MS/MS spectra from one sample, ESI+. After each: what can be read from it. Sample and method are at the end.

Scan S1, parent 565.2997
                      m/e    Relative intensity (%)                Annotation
                  74.0601                     22.86                 C3H8NO+
                  86.0966                     73.73                 C5H12N+
                 101.0711                     26.90                C4H9N2O+
                 120.0810                     63.87                 C8H10N+
                 176.1070                     12.04               C11H14NO+
                 189.1235                     11.76              C8H17N2O3+
                 221.1290                    100.00             C12H17N2O2+
                 249.1243                     26.56             C13H17N2O3+
                 306.1449                     31.98             C15H20N3O4+
                 377.1808                     36.84            C15H27N3O8+•
Interpretation: Likely formula C26H40N6O8 ([M+H]+, ion C26H41N6O8+). Class: Polypeptides. (p = 0.91). Elutes at 244 s.

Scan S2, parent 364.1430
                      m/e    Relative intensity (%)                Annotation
                  76.0217                     39.14                 C2H6NS+
                 109.0285                     27.29                 C6H5O2+
                 122.0273                    100.00               C3H8NO2S+
                 161.0970                     23.18                C11H13O+
                 202.0173                     28.20               C7H8NO4S+
                 225.1125                     36.67               C12H17O4+
                 229.0893                     75.44              C11H17O3S+
                 282.1164                     31.57 C14H20NO3S+ (CH6O4 lost)
                 328.1212                     44.02 C15H22NO5S+ (2 H2O lost)
                 364.1425                     92.53 C15H26NO7S+ (precursor)
Interpretation: Likely formula C15H25NO7S ([M+H]+, ion C15H26NO7S+). Class: Carboxylic acids and derivatives. (p = 0.88). Elutes at 247 s.
Possible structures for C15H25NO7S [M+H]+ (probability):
  NC(CSC(CC(=O)CCCCCCCC(=O)O)C(=O)O)C(=O)O (in silico) (0.17)
  something else (0.83)

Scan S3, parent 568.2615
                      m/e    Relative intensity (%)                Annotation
                  71.0493                     78.22                  C4H7O+
                  83.0492                     26.76                  C5H7O+
                  85.0286                    100.00                 C4H5O2+
                 111.0445                     23.93                 C6H7O2+
                 129.0549                     41.21                 C6H9O3+
                 137.0964                     38.26                 C9H13O+
                 161.0963                     69.24                C11H13O+
                 165.0913                     62.79               C10H13O2+
                 207.1018                     76.71               C12H15O3+
                 225.1126                     59.18               C12H17O4+
Interpretation: The ion is C24H42NO14+. (p = 1.00). Elutes at 248 s.

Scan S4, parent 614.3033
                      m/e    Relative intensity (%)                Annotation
                  71.0493                     32.30                  C4H7O+
                  85.0285                     35.30                 C4H5O2+
                  93.0700                     24.11                   C7H9+
                 121.0652                     46.41                  C8H9O+
                 147.1169                     32.81                 C11H15+
                 217.1222                     56.40               C14H17O2+
                 235.1333                     64.84               C14H19O3+
                 253.1440                    100.00               C14H21O4+
                 271.1541                     30.79               C14H23O5+
                 289.1649                     63.48               C14H25O6+
Interpretation: Likely formula C26H44O15 ([M+NH4]+, ion C26H48NO15+). Class: Fatty Acyls. (p = 0.96). Elutes at 250 s.

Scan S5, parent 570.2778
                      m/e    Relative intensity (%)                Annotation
                  71.0493                     28.59                  C4H7O+
                  85.0286                     28.78                 C4H5O2+
                 107.0857                     15.08                  C8H11+
                 163.1120                     35.40                C11H15O+
                 169.0863                     19.92                C9H13O3+
                 181.1226                     15.12               C11H17O2+
                 191.1070                     23.16               C12H15O2+
                 209.1175                     23.91               C12H17O3+
                 227.1280                    100.00               C12H19O4+
                 245.1384                     32.52               C12H21O5+
Interpretation: Likely formula C24H40O14 ([M+NH4]+, ion C24H44NO14+). (p = 0.98). Elutes at 257 s.

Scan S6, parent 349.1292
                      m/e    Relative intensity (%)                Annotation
                  97.0649                     16.82                  C6H9O+
                 135.0447                     16.06                 C8H7O2+
                 137.0597                     28.27                 C8H9O2+
                 149.0603                     38.04                 C9H9O2+
                 151.0393                    100.00                 C8H7O3+
                 153.0546                     31.74                 C8H9O3+
                 167.0700                     20.43                C9H11O3+
                 169.0861                     21.36                C9H13O3+
                 177.0551                     19.63                C10H9O3+
                 178.0625                     25.49              C10H10O3+•
Interpretation: The ion is C18H21O7+. (p = 1.00). Elutes at 258 s.

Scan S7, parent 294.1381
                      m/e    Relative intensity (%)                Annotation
                  67.0544                     55.52                   C5H7+
                  85.0108                     28.49                  C4H5S+
                 107.0857                     31.62                  C8H11+
                 109.1014                    100.00                  C8H13+
                 141.0735                     43.36                 C8H13S+
                 230.1215                     58.15 C11H20NO2S+ (CH2O2 + H2O lost)
                 258.1153                     44.36 C12H20NO3S+ (2 H2O lost)
                 259.1541                     43.46
                 276.1266                     56.25  C12H22NO4S+ (H2O lost)
                 294.1369                     30.47 C12H24NO5S+ (precursor)
Interpretation: Likely formula C12H23NO5S ([M+H]+, ion C12H24NO5S+). Class: Carboxylic acids and derivatives. (p = 0.98). Elutes at 262 s.

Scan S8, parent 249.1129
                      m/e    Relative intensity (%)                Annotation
                 129.0701                     17.55                  C10H9+
                 131.0859                     12.35                 C10H11+
                 157.0653                     12.22   C11H9O+ (C3H8O3 lost)
                 159.0806                     18.85  C11H11O+ (C3H6O3 lost)
                 161.0966                     11.83  C11H13O+ (C3H4O3 lost)
                 171.0808                      7.78  C12H11O+ (C2H6O3 lost)
                 187.0756                     20.28 C12H11O2+ (C2H6O2 lost)
                 189.0916                     10.25 C12H13O2+ (C2H4O2 lost)
                 204.0784                     13.54              C12H12O3+•
                 249.1122                    100.00   C14H17O4+ (precursor)
Interpretation: Precursor ion composition C14H17O4+; no structure assigned. Elutes at 263 s.

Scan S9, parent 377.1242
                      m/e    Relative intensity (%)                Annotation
                 107.0493                     28.81                  C7H7O+
                 121.0650                     24.35                  C8H9O+
                 123.0443                     15.19                 C7H7O2+
                 135.0442                     24.85                 C8H7O2+
                 137.0237                     94.43                 C7H5O3+
                 137.0597                     28.30                 C8H9O2+
                 149.0600                    100.00                 C9H9O2+
                 153.0553                     19.67                 C8H9O3+
                 181.0500                     22.72                 C9H9O4+
                 195.0657                     54.10               C10H11O4+
Interpretation: Likely formula C19H20O8 ([M+H]+, ion C19H21O8+). (p = 0.84). Elutes at 263 s.

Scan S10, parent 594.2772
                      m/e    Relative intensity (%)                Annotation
                  71.0492                     80.71                  C4H7O+
                  85.0285                     91.26                 C4H5O2+
                 129.0551                     31.13                 C6H9O3+
                 145.1013                     27.71                 C11H13+
                 163.1118                    100.00                C11H15O+
                 173.0961                     37.72                C12H13O+
                 191.1066                     22.84               C12H15O2+
                 233.1176                     74.85               C14H17O3+
                 251.1276                     44.29               C14H19O4+
                 269.1360                     28.74
Interpretation: Likely formula C26H40O14 ([M+NH4]+, ion C26H44NO14+). (p = 0.99). Elutes at 264 s.

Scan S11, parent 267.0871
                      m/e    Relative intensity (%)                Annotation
                  69.0337                     10.16                  C4H5O+
                  72.0809                     27.59
                  81.0336                      6.14                  C5H5O+
                  85.0285                      7.30                 C4H5O2+
                  97.0286                     14.27                 C5H5O2+
                 105.0337                    100.00                  C7H5O+
                 107.0494                     18.08                  C7H7O+
                 108.0527                      6.25
                 118.0865                     11.46
                 123.0440                      5.36                 C7H7O2+
Interpretation: The ion is C13H15O6+. Class: Benzene and substituted derivatives. (p = 1.00). Elutes at 272 s.
Possible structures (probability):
  vacciniin, O=C(OCC1OC(O)C(O)C(O)C1O)c1ccccc1 as [M+H-H2O]+ (0.42)
  O=C(OC1C(CO)OC(O)C(O)C1O)c1ccccc1 as [M+H-H2O]+ (0.04)
  O=C(OC1C(O)C2COC(O2)C1O)c1ccccc1 as [M+H]+ (0.03)
  O=C(OC1C2OCC(O2)C(O)C1O)c1ccccc1 as [M+H]+ (0.03)
  O=C(OC1C2COC(O2)C(O)C1O)c1ccccc1 as [M+H]+ (0.03)
  something else (0.45)

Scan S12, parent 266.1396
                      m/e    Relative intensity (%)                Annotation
                  55.0546                      6.59                   C4H7+
                  57.0339                      3.99
                  59.0495                      6.54                  C3H7O+
                  71.0492                      4.97                  C4H7O+
                  72.0809                    100.00                 C4H10N+
                 101.0599                     10.42                 C5H9O2+
                 107.0494                     74.61                  C7H7O+
                 118.0865                     44.82               C5H12NO2+
                 123.0807                      7.44                 C8H11O+
                 220.1330                     10.85 C13H18NO2+ (CH2O2 lost)
Interpretation: The ion is C14H20NO4+. Class: Carboxylic acids and derivatives. (p = 1.00). Elutes at 273 s.

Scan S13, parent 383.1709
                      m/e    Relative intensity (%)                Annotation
                  69.0337                      7.48                  C4H5O+
                  81.0338                      4.87                  C5H5O+
                  85.0285                      6.76                 C4H5O2+
                  97.0286                     20.64                 C5H5O2+
                 105.0337                    100.00                  C7H5O+
                 123.0442                      4.92                 C7H7O2+
                 127.0392                      5.60                 C6H7O3+
                 145.0495                      8.74                 C6H9O4+
                 249.0755                      4.71               C13H13O5+
                 267.0866                     23.49               C13H15O6+
Interpretation: Best ion formula, uncertain: C19H27O8+. (p = 0.85). Elutes at 276 s.

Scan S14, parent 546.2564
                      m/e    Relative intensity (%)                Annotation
                  57.0338                      8.84                  C3H5O+
                  71.0493                     65.92                  C4H7O+
                  83.0492                      9.90                  C5H7O+
                  85.0285                     85.35                 C4H5O2+
                  97.0286                     15.98                 C5H5O2+
                 105.0337                    100.00                  C7H5O+
                 129.0548                     36.23                 C6H9O3+
                 147.0656                     23.05                C6H11O4+
                 263.1490                     10.51               C12H23O6+
                 267.0866                     64.99               C13H15O6+
Interpretation: Likely formula C25H36O12 ([M+NH4]+, ion C25H40NO12+). (p = 0.95). Elutes at 281 s.

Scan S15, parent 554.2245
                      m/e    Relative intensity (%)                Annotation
                  71.0493                     14.01                  C4H7O+
                  79.0543                      4.79                   C6H7+
                  85.0285                     16.72                 C4H5O2+
                  97.0287                      7.97                 C5H5O2+
                 105.0337                     45.80                  C7H5O+
                 107.0494                    100.00                  C7H7O+
                 123.0443                      6.46                 C7H7O2+
                 129.0547                      4.97                 C6H9O3+
                 161.0600                      7.53                C10H9O2+
                 267.0865                     33.33               C13H15O6+
Interpretation: Likely formula C26H32O12 ([M+NH4]+, ion C26H36NO12+). Class: Organooxygen compounds. (p = 1.00). Elutes at 282 s.

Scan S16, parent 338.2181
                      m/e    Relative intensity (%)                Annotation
                  67.0544                     28.34                   C5H7+
                  69.0701                     30.74                   C5H9+
                  71.0493                     22.11                  C4H7O+
                  81.0700                     92.19                   C6H9+
                  97.0286                     23.57                 C5H5O2+
                 123.1171                     26.78                  C9H15+
                 127.0393                     34.99                 C6H7O3+
                 139.1121                     27.29                 C9H15O+
                 141.1277                    100.00                 C9H17O+
                 159.1385                     28.96                C9H19O2+
Interpretation: Likely formula C15H28O7 ([M+NH4]+, ion C15H32NO7+). (p = 0.93). Elutes at 289 s.

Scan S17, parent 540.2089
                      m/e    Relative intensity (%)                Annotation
                  57.0338                     10.74                  C3H5O+
                  71.0492                     58.69                  C4H7O+
                  85.0285                     68.12                 C4H5O2+
                  97.0284                     14.25                 C5H5O2+
                 105.0336                    100.00                  C7H5O+
                 107.0492                     12.59                  C7H7O+
                 123.0445                      8.58                 C7H7O2+
                 129.0547                     25.22                 C6H9O3+
                 147.0656                     11.49                C6H11O4+
                 267.0864                     63.33               C13H15O6+
Interpretation: Likely formula C25H30O12 ([M+NH4]+, ion C25H34NO12+). Class: Organooxygen compounds. (p = 1.00). Elutes at 291 s.

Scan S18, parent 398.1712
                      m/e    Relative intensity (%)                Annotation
                  70.0652                     39.70                  C4H8N+
                  95.0856                      2.99
                  99.0438                      3.85
                 130.0654                     39.77                  C9H8N+
                 158.0607                      6.33                C10H8NO+
                 227.1180                    100.00              C14H15N2O+
                 255.1130                     85.06             C15H15N2O2+
                 283.1078                     35.35             C16H15N2O3+
                 393.9161                      3.55
                 398.1714                      9.11 C21H24N3O5+ (precursor)
Interpretation: Likely formula C21H23N3O5 ([M+H]+, ion C21H24N3O5+). Class: Carboxylic acids and derivatives. (p = 0.93). Elutes at 292 s.

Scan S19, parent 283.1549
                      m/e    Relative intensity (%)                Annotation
                  81.0700                     27.10                   C6H9+
                  93.0701                     42.75                   C7H9+
                  95.0857                     51.90                  C7H11+
                 107.0858                     32.30                  C8H11+
                 119.0857                     26.03                  C9H11+
                 135.1169                     44.43                 C10H15+
                 145.1014                     30.40                 C11H13+
                 163.1122                     50.20                C11H15O+
                 227.1282                    100.00  C12H19O4+ (C3H4O lost)
                 283.1540                     61.77   C15H23O5+ (precursor)
Interpretation: The ion is C15H23O5+. (p = 1.00). Elutes at 301 s.

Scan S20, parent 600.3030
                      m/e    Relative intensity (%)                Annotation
                  71.0493                     48.46                  C4H7O+
                  83.0492                      9.00                  C5H7O+
                  85.0285                     50.98                 C4H5O2+
                  97.0287                     15.23                 C5H5O2+
                 105.0337                    100.00                  C7H5O+
                 107.0856                      9.74                  C8H11+
                 129.0548                     22.53                 C6H9O3+
                 135.1169                     21.44                 C10H15+
                 147.0656                     11.72                C6H11O4+
                 267.0866                     70.95               C13H15O6+
Interpretation: Likely formula C29H42O12 ([M+NH4]+, ion C29H46NO12+). (p = 0.98). Elutes at 303 s.

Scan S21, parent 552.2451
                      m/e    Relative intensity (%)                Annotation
                  57.0338                      9.23                  C3H5O+
                  71.0493                     57.03                  C4H7O+
                  83.0493                      9.25                  C5H7O+
                  85.0285                     61.87                 C4H5O2+
                  97.0286                     15.66                 C5H5O2+
                 105.0337                    100.00                  C7H5O+
                 123.0443                      8.83                 C7H7O2+
                 129.0548                     26.22                 C6H9O3+
                 147.0653                     10.66                C6H11O4+
                 267.0864                     76.07               C13H15O6+
Interpretation: Likely formula C27H34O11 ([M+NH4]+, ion C27H38NO11+). Class: Organooxygen compounds. (p = 0.99). Elutes at 313 s.

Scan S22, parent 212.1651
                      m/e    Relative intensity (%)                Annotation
                  57.0702                     20.35                   C4H9+
                  67.0544                     24.22                   C5H7+
                  69.0700                     40.50                   C5H9+
                  81.0699                     28.93                   C6H9+
                  83.0856                     42.16                  C6H11+
                  93.0700                     27.81                   C7H9+
                 149.1328                     34.25   C11H17+ (CH5NO2 lost)
                 166.1596                     49.83   C11H20N+ (CH2O2 lost)
                 167.1432                     19.98   C11H19O+ (CH3NO lost)
                 212.1648                    100.00  C12H22NO2+ (precursor)
Interpretation: The ion is C12H22NO2+. (p = 1.00). Elutes at 314 s.

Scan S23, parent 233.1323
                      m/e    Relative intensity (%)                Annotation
                  57.0703                     46.97                   C4H9+
                  72.0445                     20.30                 C3H6NO+
                  78.0374                     16.66                 C2H8NS+
                  85.0649                     46.04                  C5H9O+
                 102.0375                     21.95                 C4H8NS+
                 114.0915                     10.72                C6H12NO+
                 132.0479                     22.25               C5H10NOS+
                 149.0747                     70.80 C5H13N2OS+ (C5H8O lost)
                 156.1022                    100.00 C8H14NO2+ (C2H7NS lost)
                 233.1324                     37.11 C10H21N2O2S+ (precursor)
Interpretation: Likely formula C10H20N2O2S ([M+H]+, ion C10H21N2O2S+). Class: Carboxylic acids and derivatives. (p = 0.99). Elutes at 315 s.
Possible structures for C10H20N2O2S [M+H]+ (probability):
  CCC(C)C(=O)NCCC(=O)NCCS (in silico) (0.15)
  something else (0.85)

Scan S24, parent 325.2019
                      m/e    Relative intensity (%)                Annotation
                  67.0545                     50.83                   C5H7+
                  79.0544                     22.97                   C6H7+
                  81.0699                     47.39                   C6H9+
                  93.0700                     27.93                   C7H9+
                  95.0857                    100.00                  C7H11+
                 109.1015                     42.19                  C8H13+
                 119.0857                     16.26                  C9H11+
                 237.1850                     26.29 C15H25O2+ (C3H4O3 lost)
                 289.1805                     42.02  C18H25O3+ (2 H2O lost)
                 307.1909                     21.75    C18H27O4+ (H2O lost)
Interpretation: Likely formula C18H28O5 ([M+H]+, ion C18H29O5+). (p = 0.79). Elutes at 321 s.
Possible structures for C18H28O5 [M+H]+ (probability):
  Hymeglusin, CC(=CC(=O)O)C=C(C)CC(C)CCCCC1OC(=O)C1CO (0.45)
  CC1=CC2COC(=O)CC(O)C(O2)C(=O)C(C)CC(C)CCC1 (0.10)
  something else (0.45)

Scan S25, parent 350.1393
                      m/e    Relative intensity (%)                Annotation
                  55.0546                     10.63                   C4H7+
                  67.0544                     23.12                   C5H7+
                  79.0544                      9.83                   C6H7+
                  81.0700                     12.76                   C6H9+
                 107.0493                    100.00                  C7H7O+
                 109.1014                     15.28                  C8H13+
                 173.1175                     22.14
                 174.1211                     19.85
                 244.0970                     30.76              C14H14NO3+
                 278.2193                     11.16
Interpretation: The ion is C21H20NO4+. Class: Benzene and substituted derivatives. (p = 0.99). Elutes at 343 s.

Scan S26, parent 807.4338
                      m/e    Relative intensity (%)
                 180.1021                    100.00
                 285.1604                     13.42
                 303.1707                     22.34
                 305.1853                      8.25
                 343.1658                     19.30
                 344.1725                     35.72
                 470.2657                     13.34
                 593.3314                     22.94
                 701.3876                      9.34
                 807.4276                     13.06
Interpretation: Not annotated. Elutes at 349 s.

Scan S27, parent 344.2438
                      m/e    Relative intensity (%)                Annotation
                  67.0545                     64.84                   C5H7+
                  69.0701                     76.03                   C5H9+
                  79.0543                     70.21                   C6H7+
                  81.0336                     44.58                  C5H5O+
                  81.0700                    100.00                   C6H9+
                  93.0701                     61.08                   C7H9+
                  95.0493                     47.34                  C6H7O+
                  95.0857                     76.42                  C7H11+
                  97.0650                     89.89                  C6H9O+
                 107.0859                     40.26                  C8H11+
Interpretation: The ion is C18H34NO5+. (p = 1.00). Elutes at 353 s.

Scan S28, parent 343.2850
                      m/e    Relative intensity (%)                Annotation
                  55.0546                     16.35                   C4H7+
                  67.0545                     21.37                   C5H7+
                  69.0700                     36.87                   C5H9+
                  81.0700                     67.33                   C6H9+
                  83.0856                     22.63                  C6H11+
                  93.0699                     18.48                   C7H9+
                  95.0857                    100.00                  C7H11+
                  97.1012                     17.15                  C7H13+
                 109.1012                     37.74                  C8H13+
                 123.1170                     22.49                  C9H15+
Interpretation: Likely formula C20H38O4 ([M+H]+, ion C20H39O4+). (p = 0.74). Elutes at 353 s.

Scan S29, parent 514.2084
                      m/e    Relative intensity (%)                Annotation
                  79.0544                      5.16                   C6H7+
                  95.0492                      2.43
                 105.0337                     30.22                  C7H5O+
                 107.0493                    100.00                  C7H7O+
                 119.0494                      4.11                  C8H7O+
                 213.0917                     13.50               C14H13O2+
                 267.0859                      8.65               C13H15O6+
Interpretation: Likely formula C27H28O9 ([M+NH4]+, ion C27H32NO9+). Class: Organooxygen compounds. (p = 0.99). Elutes at 355 s.

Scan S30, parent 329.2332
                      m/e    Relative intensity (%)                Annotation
                  55.0546                     36.69                   C4H7+
                  67.0544                     57.86                   C5H7+
                  69.0700                     41.82                   C5H9+
                  71.0857                     42.21                  C5H11+
                  81.0700                     42.04                   C6H9+
                  93.0700                     39.50                   C7H9+
                 109.1015                     42.33                  C8H13+
                 139.1121                     37.26
                 157.1226                     61.52                C9H17O2+
                 293.2118                    100.00  C18H29O3+ (2 H2O lost)
Interpretation: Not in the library, but it fragments like FA 18:3;O offset by +34.0055 = +H2O2. (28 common, 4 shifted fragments) That gives C18H32O5 ([M+H]+). The scaffold is a hypothesis. Elutes at 357 s.

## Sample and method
Source: Mus musculus
Acquired on: Q Exactive
Study: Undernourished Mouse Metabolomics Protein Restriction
